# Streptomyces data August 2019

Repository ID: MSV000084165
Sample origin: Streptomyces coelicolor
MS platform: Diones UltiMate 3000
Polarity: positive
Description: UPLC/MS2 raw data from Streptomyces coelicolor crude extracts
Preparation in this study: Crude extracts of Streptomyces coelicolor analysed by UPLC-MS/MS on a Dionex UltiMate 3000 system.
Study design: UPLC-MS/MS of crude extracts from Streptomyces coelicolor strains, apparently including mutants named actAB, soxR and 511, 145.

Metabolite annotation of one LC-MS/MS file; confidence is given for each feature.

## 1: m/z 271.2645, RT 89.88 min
55.0553[11] [C4H7+] 57.0710[60] [C4H9+] 69.0708[21] [C5H9+] 71.0865[31] [C5H11+] 81.0707[6] [C6H9+ loss of C11H26O2] 83.0863[22] [C6H11+ loss of C11H24O2]
85.1020[13] [C6H13+ loss of C11H22O2] 89.0604[7] 95.0862[8] [C7H11+ loss of C10H24O2] 97.0654[6] [C6H9O+ loss of C11H26O] 97.1019[14] [C7H13+ loss of C10H22O2] 103.0760[37] [C5H11O2+ loss of C12H24]
109.1019[7] [C8H13+ loss of C9H22O2] 117.0916[25] [C6H13O2+ loss of C11H22] 121.1018[7] [C9H13+ loss of C8H22O2] 131.1070[8] [C7H15O2+ loss of C10H20] 135.1169[5] [C10H15+ loss of C7H20O2] 271.2633[100] [precursor]
Annotation: Ion C17H35O2+, likely [M+H]+ of C17H34O2; structure open. Likely class: Fatty Acyls.
Structure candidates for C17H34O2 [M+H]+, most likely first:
  Methyl hexadecanoate, CCCCCCCCCCCCCCCC(=O)OC: 0.38
  something else: 0.62

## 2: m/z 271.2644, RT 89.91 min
55.0553[11] [C4H7+] 57.0710[50] [C4H9+] 59.0501[6] [C3H7O+] 69.0709[22] [C5H9+] 71.0865[28] [C5H11+] 81.0708[8] [C6H9+ loss of C11H26O2]
83.0864[18] [C6H11+ loss of C11H24O2] 85.1020[14] [C6H13+ loss of C11H22O2] 95.0862[7] [C7H11+ loss of C10H24O2] 97.0654[7] [C6H9O+ loss of C11H26O] 97.1019[14] [C7H13+ loss of C10H22O2] 103.0760[37] [C5H11O2+ loss of C12H24]
109.1015[6] [C8H13+ loss of C9H22O2] 117.0915[23] [C6H13O2+ loss of C11H22] 121.1016[6] [C9H13+ loss of C8H22O2] 131.1071[6] [C7H15O2+ loss of C10H20] 135.1170[6] [C10H15+ loss of C7H20O2] 271.2633[100] [precursor]
Annotation: Ion C17H35O2+, likely [M+H]+ of C17H34O2; structure open. Likely class: Fatty Acyls.
Structure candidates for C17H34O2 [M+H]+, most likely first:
  Methyl hexadecanoate, CCCCCCCCCCCCCCCC(=O)OC: 0.38
  something else: 0.62

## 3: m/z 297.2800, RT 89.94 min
57.0709[80] [C4H9+] 69.0709[97] [C5H9+] 71.0865[76] [C5H11+] 81.0707[66] [C6H9+] 83.0863[90] [C6H11+] 95.0864[62] [C7H11+]
97.0655[55] [C6H9O+] 97.1020[98] [C7H13+] 107.0862[69] [C8H11+ loss of C11H26O2] 109.1018[51] [C8H13+ loss of C11H24O2] 111.0809[29] [C7H11O+ loss of C12H26O] 111.1172[59] [C8H15+ loss of C11H22O2]
121.1016[78] [C9H13+ loss of C10H24O2] 135.1175[100] [C10H15+ loss of C9H22O2] 149.1328[66] [C11H17+ loss of C8H20O2] 163.1486[57] [C12H19+ loss of C7H18O2] 247.2431[85] [C18H31+ loss of CH6O2] 265.2544[60] [C18H33O+ loss of CH4O]
Annotation: The ion is C19H37O2+. Likely class: Fatty Acyls.

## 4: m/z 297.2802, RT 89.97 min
57.0709[53] [C4H9+] 69.0708[100] [C5H9+] 71.0865[57] [C5H11+] 81.0708[59] [C6H9+] 83.0863[69] [C6H11+] 95.0862[65] [C7H11+]
97.0653[23] [C6H9O+] 97.1019[69] [C7H13+] 107.0860[46] [C8H11+ loss of C11H26O2] 109.1018[42] [C8H13+ loss of C11H24O2] 111.1176[43] [C8H15+ loss of C11H22O2] 121.1016[66] [C9H13+ loss of C10H24O2]
135.1171[74] [C10H15+ loss of C9H22O2] 149.1330[51] [C11H17+ loss of C8H20O2] 163.1481[19] [C12H19+ loss of C7H18O2] 247.2417[75] 265.2525[39] 283.0306[44]
Annotation: The ion is C19H37O2+. Likely class: Fatty Acyls.
